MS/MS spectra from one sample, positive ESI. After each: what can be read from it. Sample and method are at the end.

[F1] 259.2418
m/z 57.070 ... 10.7 C4H9+; 69.070 ... 26.9 C5H9+; 81.070 ... 17.9 C6H9+; 83.086 ... 13.1 C6H11+; 93.070 ... 10.7 C7H9+; 95.085 ... 21.6 C7H11+; 107.085 ... 16.2 C8H11+; 109.101 ... 11.0 C8H13+; 121.101 ... 26.4 C9H13+; 135.117 ... 37.5 C10H15+; 149.012 ... 31.0; 149.132 ... 46.9 C11H17+; 161.132 ... 14.6 C12H17+ loss of C7H14; 163.148 ... 16.9 C12H19+ loss of C7H12; 177.164 ... 100.0 C13H21+ loss of C6H10; 189.164 ... 70.8 C14H21+ loss of C5H10; 207.132 ... 13.7; 259.242 ... 87.2 C19H31+ (precursor).
Assignment: Composition C19H31+; not identified further. Confidence 1.00. RT = 8.5 min

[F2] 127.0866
m/z 57.070 ... 10.6 C4H9+ loss of C2H2N2O; 58.066 ... 7.9 C3H8N+ loss of C3H3NO; 59.061 ... 60.3 C2H7N2+ loss of C4H4O; 68.050 ... 8.6 C4H6N+ loss of C2H5NO; 69.034 ... 28.4 C4H5O+ loss of C2H6N2; 82.065 ... 36.9 C5H8N+ loss of CH3NO; 84.044 ... 14.4 C4H6NO+ loss of C2H5N; 84.056 ... 9.5; 85.040 ... 31.9 C3H5N2O+ loss of C3H6; 85.051 ... 5.4; 85.076 ... 80.6 C4H9N2+ loss of C2H2O; 86.035 ... 13.7; 86.060 ... 22.7 C4H8NO+ loss of C2H3N; 86.096 ... 5.2; 99.092 ... 9.0 C5H11N2+ loss of CO; 109.076 ... 12.7 C6H9N2+ loss of H2O; 110.060 ... 10.5 C6H8NO+ loss of NH3; 127.087 ... 100.0 C6H11N2O+ (precursor).
Assignment: Composition C6H11N2O+; not identified further. Confidence 0.99. RT = 8.5 min

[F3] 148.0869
m/z 66.034 ... 1.4 C4H4N+ loss of C4H6N2; 67.055 ... 1.2 C5H7+ loss of C3H3N3; 79.054 ... 2.9 C6H7+ loss of C2H3N3; 80.050 ... 1.2 C5H6N+ loss of C3H4N2; 81.070 ... 3.5 C6H9+ loss of C2HN3; 91.054 ... 2.3 C7H7+ loss of CH3N3; 93.070 ... 7.7 C7H9+ loss of CHN3; 105.070 ... 3.7; 107.060 ... 5.0 C6H7N2+ loss of C2H3N; 107.086 ... 5.4; 108.056 ... 1.0 C5H6N3+ loss of C3H4; 119.086 ... 3.6; 121.028 ... 2.5; 121.076 ... 2.7 C7H9N2+ loss of HCN; 121.101 ... 2.9; 123.964 ... 2.8; 124.968 ... 1.0; 148.087 ... 100.0 C8H10N3+ (precursor).
Assignment: Composition C8H10N3+; not identified further. Confidence 0.96. RT = 8.6 min

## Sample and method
Source given for the study: food fermentation metagenome
MS platform: Q Exactive
Preparation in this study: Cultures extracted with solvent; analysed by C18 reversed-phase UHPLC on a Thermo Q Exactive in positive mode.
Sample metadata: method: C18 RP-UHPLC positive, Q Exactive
Title: cheese cultures - Jan 2018
